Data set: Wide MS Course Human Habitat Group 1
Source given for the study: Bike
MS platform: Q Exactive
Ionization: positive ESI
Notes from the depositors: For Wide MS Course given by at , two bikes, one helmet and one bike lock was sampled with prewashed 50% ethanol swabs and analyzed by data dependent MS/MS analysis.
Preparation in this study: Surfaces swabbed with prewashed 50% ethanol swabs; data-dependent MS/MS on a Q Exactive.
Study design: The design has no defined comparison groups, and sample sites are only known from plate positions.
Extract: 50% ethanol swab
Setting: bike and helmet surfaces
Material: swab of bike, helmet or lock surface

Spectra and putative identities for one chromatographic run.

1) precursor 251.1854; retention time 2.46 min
**abundant, above 50% of base peak** 117.091 [C6H13O2+ (C6H14O3 lost)]
**less abundant, 15-50%** 99.044 [C5H7O2+ (C7H20O3 lost)]
**low abundance, below 15%** 251.189, 175.135, 175.114, 157.101, 135.080, 123.081, 118.095, 109.065 [C7H9O+ (C5H18O4 lost)], 105.070 [C8H9+ (C4H18O5 lost)], 99.081 [C6H11O+ (C6H16O4 lost)], 93.070 [C7H9+ (C5H18O5 lost)], 85.065 [C5H9O+ (C7H18O4 lost)]
C12H27O5+; most likely C12H26O5 as [M+H]+. No structure assigned. Class: Organooxygen compounds. (p = 0.98)

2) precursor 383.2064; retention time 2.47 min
**abundant, above 50% of base peak** 383.206 [precursor]
**less abundant, 15-50%** 149.096, 109.065 [C7H9O+], 107.086 [C8H11+], 99.044 [C5H7O2+], 95.049 [C6H7O+], 93.071
**low abundance, below 15%** 365.196 [C20H29O6+ (H2O lost)], 165.091 [C10H13O2+], 135.080, 123.080, 95.086 [C7H11+], 85.065 [C5H9O+], 83.050 [C5H7O+]
Best ion formula, uncertain: C20H31O7+. (p = 0.79)

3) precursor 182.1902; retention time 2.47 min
**abundant, above 50% of base peak** 182.190 [precursor]
**low abundance, below 15%** 165.091, 137.096, 125.060, 123.080, 123.044, 119.086, 101.116, 100.112 [C6H14N+ (C6H10 lost)], 99.044, 95.086 [C7H11+ (C5H13N lost)], 95.049, 93.070 [C7H9+ (C5H15N lost)], 83.086 [C6H11+ (C6H13N lost)]
The ion is C12H24N+. (p = 0.98)

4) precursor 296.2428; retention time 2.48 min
**abundant, above 50% of base peak** 251.185 [C12H27O5+ (C2H7N lost)], 117.091 [C6H13O2+ (C8H21NO3 lost)]
**less abundant, 15-50%** 279.137, 261.128, 237.091, 211.075, 175.133, 109.065 [C7H9O+ (C7H25NO4 lost)], 99.044 [C5H7O2+ (C9H27NO3 lost)]
**low abundance, below 15%** 252.188, 238.095, 223.075, 133.065, 111.081 [C7H11O+ (C7H23NO4 lost)]
C14H34NO5+; most likely C14H30O5 as [M+NH4]+. No structure assigned. Class: Organooxygen compounds. (p = 0.94).
Chance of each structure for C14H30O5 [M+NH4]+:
CCOCC(C)OCC(C)OCC(C)OCC(C)O (12%)
CCOCCCOCCCOCCCOCCCO (in silico) (3%)
other (85%)

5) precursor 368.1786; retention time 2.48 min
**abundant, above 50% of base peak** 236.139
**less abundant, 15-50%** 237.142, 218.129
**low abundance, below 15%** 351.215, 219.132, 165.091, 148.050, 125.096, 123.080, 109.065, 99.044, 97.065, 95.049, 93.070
Unknown.

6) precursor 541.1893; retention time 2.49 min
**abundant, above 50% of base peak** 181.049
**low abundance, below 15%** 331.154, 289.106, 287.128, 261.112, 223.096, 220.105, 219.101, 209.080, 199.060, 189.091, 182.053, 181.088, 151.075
Not annotated.

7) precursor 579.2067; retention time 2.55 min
**abundant, above 50% of base peak** 167.070 [C9H11O3+]
**less abundant, 15-50%** 579.206 [precursor], 417.154 [C22H25O8+ (C6H10O5 lost)], 387.143 [C21H23O7+ (C7H12O6 lost)], 181.049 [C9H9O4+], 173.059 [C11H9O2+]
**low abundance, below 15%** 418.157, 388.147, 235.096 [C13H15O4+], 233.080 [C13H13O4+], 205.086 [C12H13O3+], 182.053, 168.073, 145.064
The ion is C28H35O13+. Class: Lignan glycosides. (p = 1.00).
Chance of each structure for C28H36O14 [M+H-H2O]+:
COc1cc(C2OCC3(OC4OC(CO)C(O)C(O)C4O)C(c4cc(OC)c(O)c(OC)c4)OCC23)cc(OC)c1O (15%)
other (85%)

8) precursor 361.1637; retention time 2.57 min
**abundant, above 50% of base peak** 181.049 [C9H9O4+ (C11H16O2 lost)]
**less abundant, 15-50%** 189.091 [C12H13O2+ (C8H12O4 lost)], 181.088, 167.070 [C9H11O3+ (C11H14O3 lost)], 162.067 [C10H10O2+•]
**low abundance, below 15%** 313.107 [C18H17O5+ (C2H8O lost)], 285.112 [C17H17O4+ (C3H8O2 lost)], 182.053, 165.055 [C9H9O3+ (C11H16O3 lost)], 163.075 [C10H11O2+ (C10H14O4 lost)], 161.059 [C10H9O2+], 151.075 [C9H11O2+], 137.060 [C8H9O2+], 131.049 [C9H7O+]
C20H25O6+; most likely C20H24O6 as [M+H]+. No structure assigned. (p = 0.94)

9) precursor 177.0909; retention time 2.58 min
**abundant, above 50% of base peak** 131.086 [C10H11+ (CH2O2 lost)], 117.070 [C9H9+ (C2H4O2 lost)]
**less abundant, 15-50%** 177.091 [precursor], 159.080 [C11H11O+ (H2O lost)], 135.080, 107.049 [C7H7O+ (C4H6O lost)], 91.055 [C7H7+ (C4H6O2 lost)]
**low abundance, below 15%** 149.060 [C9H9O2+ (C2H4 lost)], 133.101, 132.089, 131.049 [C9H7O+ (C2H6O lost)], 119.086 [C9H11+ (C2H2O2 lost)], 118.073, 105.070 [C8H9+ (C3H4O2 lost)]
The ion is C11H13O2+. (p = 1.00)

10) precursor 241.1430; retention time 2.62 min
**abundant, above 50% of base peak** 99.044 [C5H7O2+ (C8H14O2 lost)]
**less abundant, 15-50%** 223.136, 207.138, 205.125, 183.102 [C10H15O3+ (C3H6O lost)], 165.091 [C10H13O2+ (C3H8O2 lost)], 123.080, 119.086 [C9H11+ (C4H10O4 lost)], 109.065 [C7H9O+ (C6H12O3 lost)], 107.086 [C8H11+ (C5H10O4 lost)], 97.065 [C6H9O+ (C7H12O3 lost)], 95.086 [C7H11+ (C6H10O4 lost)], 95.050 [C6H7O+ (C7H14O3 lost)], 93.071
The ion is C13H21O4+. (p = 0.97)

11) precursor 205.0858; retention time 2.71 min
**abundant, above 50% of base peak** 173.060 [C11H9O2+ (CH4O lost)], 145.065 [C10H9O+ (C2H4O2 lost)]
**less abundant, 15-50%** 205.086 [precursor], 190.062 [C11H10O3+•], 149.096, 117.070 [C9H9+ (C3H4O3 lost)], 115.054 [C9H7+ (C3H6O3 lost)]
**low abundance, below 15%** 174.063, 163.112, 161.060 [C10H9O2+ (C2H4O lost)], 159.080 [C11H11O+ (CH2O2 lost)], 155.060, 146.068, 145.101
The ion is C12H13O3+. (p = 1.00)

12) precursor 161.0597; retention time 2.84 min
**abundant, above 50% of base peak** 161.060 [precursor], 133.065 [C9H9O+ (CO lost)], 105.034 [C7H5O+ (C3H4O lost)]
**less abundant, 15-50%** 115.054 [C9H7+ (CH2O2 lost)], 105.070 [C8H9+ (C2O2 lost)]
**low abundance, below 15%** 134.068, 131.049 [C9H7O+ (CH2O lost)], 119.086, 117.070 [C9H9+ (CO2 lost)], 116.058, 106.037, 103.054 [C8H7+ (C2H2O2 lost)], 95.049, 91.055
The ion is C10H9O2+. (p = 1.00)

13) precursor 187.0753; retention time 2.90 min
**abundant, above 50% of base peak** 187.075 [precursor], 169.065 [C12H9O+ (H2O lost)], 145.065 [C10H9O+ (C2H2O lost)]
**less abundant, 15-50%** 170.068, 141.070 [C11H9+ (CH2O2 lost)], 117.070 [C9H9+ (C3H2O2 lost)]
**low abundance, below 15%** 159.080 [C11H11O+ (CO lost)], 146.068, 145.101, 143.085 [C11H11+ (CO2 lost)], 131.086 [C10H11+ (C2O2 lost)], 129.070 [C10H9+ (C2H2O2 lost)], 115.054, 81.070
The ion is C12H11O2+. (p = 0.99)

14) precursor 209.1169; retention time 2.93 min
**abundant, above 50% of base peak** 149.060 [C9H9O2+ (C3H8O lost)], 105.034 [C7H5O+ (C5H12O2 lost)]
**less abundant, 15-50%** 99.044 [C5H7O2+ (C7H10O lost)]
**low abundance, below 15%** 191.106 [C12H15O2+ (H2O lost)], 163.111 [C11H15O+ (CH2O2 lost)], 151.075 [C9H11O2+ (C3H6O lost)], 149.096, 145.101 [C11H13+ (CH2O2 + H2O lost)], 133.101, 109.065 [C7H9O+ (C5H8O2 lost)], 107.086 [C8H11+ (C4H6O3 lost)], 95.086 [C7H11+ (C5H6O3 lost)], 95.049 [C6H7O+ (C6H10O2 lost)], 93.070
The ion is C12H17O3+. (p = 1.00)

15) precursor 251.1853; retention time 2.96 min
**abundant, above 50% of base peak** 89.060 [C4H9O2+ (C8H18O3 lost)]
**less abundant, 15-50%** 133.086
**low abundance, below 15%** 251.185 [precursor], 195.122 [C8H19O5+ (C4H8 lost)], 177.112 [C8H17O4+ (C4H10O lost)], 175.112, 145.122 [C8H17O2+ (C4H10O3 lost)], 107.086, 105.070, 101.096 [C6H13O+ (C6H14O4 lost)], 99.044, 90.063, 85.065, 83.086 [C6H11+ (C6H16O5 lost)]
Tentative: Tetraethyleneglycol monobutyl ether (C12H26O5, [M+H]+), CCCCOCCOCCOCCOCCO, or a close isomer.

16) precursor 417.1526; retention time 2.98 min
**abundant, above 50% of base peak** 167.070 [C9H11O3+]
**less abundant, 15-50%** 417.153 [precursor], 233.080, 181.049 [C9H9O4+], 173.060 [C11H9O2+]
**low abundance, below 15%** 387.143 [C21H23O7+ (CH2O lost)], 235.098, 234.082, 205.086 [C12H13O3+], 168.074, 109.065 [C7H9O+], 99.044 [C5H7O2+], 95.049 [C6H7O+], 93.070 [C7H9+]
The ion is C22H25O8+. (p = 0.97)

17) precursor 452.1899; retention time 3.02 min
**abundant, above 50% of base peak** 255.101 [C16H15O3+ (C6H15NO6 lost)]
**less abundant, 15-50%** 256.105, 213.091 [C14H13O2+]
**low abundance, below 15%** 447.346, 273.112, 214.094, 125.096, 123.081, 109.065, 107.086, 99.044 [C5H7O2+], 95.048, 93.069, 85.028 [C4H5O2+]
C22H30NO9+ fits the precursor and fragments; [M+NH4]+ of C22H26O9. Structure not assigned.

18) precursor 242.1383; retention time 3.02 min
**abundant, above 50% of base peak** 196.133 [C11H18NO2+ (CH2O2 lost)]
**less abundant, 15-50%** 242.138 [precursor], 197.136, 168.138 [C10H18NO+ (C2H2O3 lost)]
**low abundance, below 15%** 225.147, 207.138, 133.101, 125.096, 123.117 [C9H15+ (C3H5NO4 lost)], 123.081, 111.081 [C7H11O+ (C5H9NO3 lost)], 99.044 [C5H7O2+ (C7H13NO2 lost)], 95.086 [C7H11+ (C5H9NO4 lost)], 81.070 [C6H9+ (C6H11NO4 lost)]
C12H20NO4+; most likely C12H19NO4 as [M+H]+. No structure assigned. (p = 0.79).
Chance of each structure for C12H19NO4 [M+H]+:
CCC(C)(C)C(=O)C(=O)N1CCCC1C(=O)O (7%)
CCCCCCC(=O)N1C(=O)CCC1C(=O)O (in silico) (4%)
other (89%)

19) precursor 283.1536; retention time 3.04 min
**abundant, above 50% of base peak** 265.143 [C15H21O4+ (H2O lost)], 247.133 [C15H19O3+ (2 H2O lost)], 223.132 [C13H19O3+ (C2H4O2 lost)], 205.122 [C13H17O2+ (C2H6O3 lost)], 99.044 [C5H7O2+ (C10H16O3 lost)]
**less abundant, 15-50%** 283.155 [precursor], 231.138, 137.096 [C9H13O+ (C6H10O4 lost)], 109.065 [C7H9O+ (C8H14O4 lost)], 107.086 [C8H11+ (C7H12O5 lost)], 101.060 [C5H9O2+ (C10H14O3 lost)], 95.086 [C7H11+ (C8H12O5 lost)], 95.050 [C6H7O+ (C9H16O4 lost)], 93.070 [C7H9+ (C8H14O5 lost)]
The ion is C15H23O5+. (p = 1.00)

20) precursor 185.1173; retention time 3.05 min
**abundant, above 50% of base peak** 167.107 [C10H15O2+ (H2O lost)], 149.096, 107.086 [C8H11+ (C2H6O3 lost)]
**less abundant, 15-50%** 139.112 [C9H15O+ (CH2O2 lost)], 121.101, 109.065 [C7H9O+ (C3H8O2 lost)], 93.070 [C7H9+ (C3H8O3 lost)], 81.070 [C6H9+ (C4H8O3 lost)]
**low abundance, below 15%** 168.110, 150.099, 131.086 [C10H11+ (3 H2O lost)], 108.089, 105.070 [C8H9+ (C2H8O3 lost)], 95.086 [C7H11+ (C3H6O3 lost)]
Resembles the [M+H]+ spectrum of Loliolide (CC1(C)CC(O)CC2(C)OC(=O)C=C12, m/z 197.1172); the precursor differs by -C. (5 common, 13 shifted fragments) So [M+H]+ of C10H16O3. Treat the relationship as a lead only.

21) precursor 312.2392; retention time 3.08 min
**abundant, above 50% of base peak** 89.060 [C4H9O2+]
**less abundant, 15-50%** 295.211 [C14H31O6+ (NH3 lost)], 151.039, 145.122 [C8H17O2+ (C6H17NO4 lost)], 133.086, 101.096 [C6H13O+]
**low abundance, below 15%** 296.215, 239.149 [C10H23O6+ (C4H11N lost)], 177.112, 123.081, 107.086 [C8H11+], 99.044 [C5H7O2+], 95.086 [C7H11+], 93.070 [C7H9+]
C14H34NO6+; most likely C14H30O6 as [M+NH4]+. No structure assigned. (p = 0.93).
Chance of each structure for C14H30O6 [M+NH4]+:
2-[2-[2-[2-(2-butoxyethoxy)ethoxy]ethoxy]ethoxy]ethanol, CCCCOCCOCCOCCOCCOCCO (37%)
other (63%)

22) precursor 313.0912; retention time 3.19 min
**abundant, above 50% of base peak** 151.039 [C8H7O3+ (C6H10O5 lost)]
**low abundance, below 15%** 254.211, 251.164, 169.049 [C8H9O4+ (C6H8O4 lost)], 152.042, 125.096, 125.060 [C7H9O2+ (C7H8O6 lost)], 113.060 [C6H9O2+], 109.065 [C7H9O+], 107.086 [C8H11+], 99.044 [C5H7O2+], 95.086 [C7H11+], 93.070 [C7H9+], 85.065 [C5H9O+]
The ion is C14H17O8+. (p = 0.98)

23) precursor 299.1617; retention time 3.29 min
**abundant, above 50% of base peak** 199.073 [C11H12NaO2+ (C6H12O lost)], 107.049 [C7H7O+ (C10H17NaO2 lost)], 101.096 [C6H13O+ (C11H11NaO2 lost)], 99.044 [C5H7O2+]
**less abundant, 15-50%** 143.010 [C7H4NaO2+ (C10H20O lost)], 121.065 [C8H9O+ (C9H15NaO2 lost)], 109.065 [C7H9O+ (C10H15NaO2 lost)], 107.086 [C8H11+ (C9H13NaO3 lost)], 98.985, 95.086 [C7H11+], 95.050 [C6H7O+], 93.070 [C7H9+], 83.086 [C6H11+], 81.070 [C6H9+]
The ion is C17H24NaO3+. This ion alone may not settle the call. (p = 0.93)

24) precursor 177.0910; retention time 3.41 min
**abundant, above 50% of base peak** 135.080, 131.086 [C10H11+ (CH2O2 lost)], 107.049 [C7H7O+ (C4H6O lost)]
**less abundant, 15-50%** 177.091 [precursor], 159.080 [C11H11O+ (H2O lost)], 117.070 [C9H9+ (C2H4O2 lost)], 91.055 [C7H7+ (C4H6O2 lost)]
**low abundance, below 15%** 149.060 [C9H9O2+ (C2H4 lost)], 136.084, 133.101, 132.089, 119.086 [C9H11+ (C2H2O2 lost)], 105.070 [C8H9+ (C3H4O2 lost)], 97.102
The ion is C11H13O2+. (p = 1.00)

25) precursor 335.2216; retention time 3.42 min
**abundant, above 50% of base peak** 335.223 [precursor], 151.112 [C10H15O+ (C10H16O3 lost)], 133.101, 125.096, 123.081, 119.086 [C9H11+], 111.081 [C7H11O+], 109.065 [C7H9O+], 107.086 [C8H11+], 99.044 [C5H7O2+], 95.086 [C7H11+], 93.070 [C7H9+], 85.065 [C5H9O+], 81.070 [C6H9+]
The ion is C20H31O4+. (p = 1.00)

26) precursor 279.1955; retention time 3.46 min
**abundant, above 50% of base peak** 127.112 [C8H15O+ (C9H12O2 lost)], 109.065 [C7H9O+ (C10H18O2 lost)], 99.044 [C5H7O2+ (C12H20O lost)]
**less abundant, 15-50%** 245.153 [C16H21O2+ (CH6O lost)], 185.132 [C14H17+ (C3H10O3 lost)], 177.091 [C11H13O2+ (C6H14O lost)], 155.106 [C9H15O2+ (C8H12O lost)], 145.101 [C11H13+ (C6H14O3 lost)], 133.101, 131.085 [C10H11+ (C7H16O3 lost)], 119.086 [C9H11+ (C8H16O3 lost)], 105.070 [C8H9+ (C9H18O3 lost)], 95.086 [C7H11+ (C10H16O3 lost)], 93.070 [C7H9+ (C10H18O3 lost)]
The ion is C17H27O3+. (p = 1.00)

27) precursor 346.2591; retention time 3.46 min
**abundant, above 50% of base peak** 311.221 [C18H31O4+ (H2O + NH3 lost)], 293.211 [C18H29O3+ (2 H2O + NH3 lost)], 125.096
**less abundant, 15-50%** 312.225, 275.200 [C18H27O2+ (H9NO3 lost)], 211.169 [C13H23O2+ (C5H13NO3 lost)], 193.159, 189.127 [C13H17O+ (C5H19NO4 lost)], 155.106 [C9H15O2+ (C9H21NO3 lost)], 127.112 [C8H15O+], 123.081, 109.101 [C8H13+], 107.086 [C8H11+], 99.044 [C5H7O2+]
C18H36NO5+; most likely C18H32O5 as [M+NH4]+. No structure assigned. (p = 0.90)

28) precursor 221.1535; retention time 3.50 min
**abundant, above 50% of base peak** 203.070, 145.101 [C11H13+ (C3H8O2 lost)], 107.086 [C8H11+ (C6H10O2 lost)], 95.050 [C6H7O+ (C8H14O lost)]
**less abundant, 15-50%** 221.157, 205.122 [C13H17O2+ (CH4 lost)], 163.112 [C11H15O+ (C3H6O lost)], 161.132 [C12H17+ (C2H4O2 lost)], 159.119, 121.101, 119.086 [C9H11+ (C5H10O2 lost)], 105.070 [C8H9+ (C6H12O2 lost)], 95.086 [C7H11+ (C7H10O2 lost)], 93.070 [C7H9+ (C7H12O2 lost)]
The ion is C14H21O2+. (p = 1.00)

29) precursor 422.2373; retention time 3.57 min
**abundant, above 50% of base peak** 387.202 [C19H31O8+ (H2O + NH3 lost)], 245.138 [C12H21O5+ (C7H15NO4 lost)], 227.127 [C12H19O4+ (C7H17NO5 lost)], 217.110 [C13H15NO2+•], 213.112 [C11H17O4+], 125.096
**less abundant, 15-50%** 231.126 [C14H17NO2+•], 199.099 [C13H13NO+•], 189.115 [C12H15NO+•], 143.072, 111.081 [C7H11O+], 109.065 [C7H9O+], 107.086 [C8H11+], 99.044 [C5H7O2+]
The ion is C19H36NO9+. Class: Glycerolipids. (p = 1.00)

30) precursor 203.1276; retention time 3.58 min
**abundant, above 50% of base peak** 203.127 [precursor], 125.096, 111.081 [C7H11O+ (C3H8O3 lost)], 97.102 [C7H13+ (C3H6O4 lost)], 83.086 [C6H11+ (C4H8O4 lost)]
**less abundant, 15-50%** 187.075, 157.122 [C9H17O2+ (CH2O2 lost)], 157.086 [C8H13O3+ (C2H6O lost)], 145.101, 139.075 [C8H11O2+ (C2H8O2 lost)], 135.080, 109.065 [C7H9O+ (C3H10O3 lost)], 107.086 [C8H11+ (C2H8O4 lost)], 93.070 [C7H9+ (C3H10O4 lost)]
The ion is C10H19O4+. (p = 1.00)

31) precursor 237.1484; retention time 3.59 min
**abundant, above 50% of base peak** 111.044 [C6H7O2+ (C8H14O lost)]
**less abundant, 15-50%** 237.152, 219.138 [C14H19O2+ (H2O lost)], 163.075 [C10H11O2+ (C4H10O lost)], 159.117 [C12H15+ (C2H6O3 lost)], 133.101, 121.101, 119.086 [C9H11+ (C5H10O3 lost)], 107.086 [C8H11+ (C6H10O3 lost)], 105.034 [C7H5O+ (C7H16O2 lost)], 95.086 [C7H11+ (C7H10O3 lost)], 95.050 [C6H7O+ (C8H14O2 lost)], 93.070 [C7H9+ (C7H12O3 lost)], 81.070 [C6H9+ (C8H12O3 lost)]
C14H21O3+; most likely C14H20O3 as [M+H]+. No structure assigned. (p = 0.86)

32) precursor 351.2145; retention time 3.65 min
**abundant, above 50% of base peak** 101.060 [C5H9O2+]
**less abundant, 15-50%** 351.215 [precursor], 333.206 [C20H29O4+ (H2O lost)], 183.102 [C10H15O3+ (C10H16O2 lost)], 149.096, 143.089, 125.096, 119.086 [C9H11+], 109.101 [C8H13+], 109.065 [C7H9O+], 107.086 [C8H11+], 99.044 [C5H7O2+], 95.086 [C7H11+], 93.070 [C7H9+]
The ion is C20H31O5+. (p = 1.00)

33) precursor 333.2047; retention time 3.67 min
**abundant, above 50% of base peak** 333.207 [precursor], 167.070 [C9H11O3+ (C11H18O lost)], 137.060 [C8H9O2+ (C12H20O2 lost)], 107.086 [C8H11+], 95.086 [C7H11+]
**less abundant, 15-50%** 145.101 [C11H13+ (C9H16O4 lost)], 125.096, 123.081, 119.086 [C9H11+], 109.065 [C7H9O+], 105.070 [C8H9+], 99.044 [C5H7O2+], 93.070 [C7H9+], 81.070 [C6H9+]
Best ion formula, uncertain: C20H29O4+. (p = 0.77) May be an in-source fragment of 32.
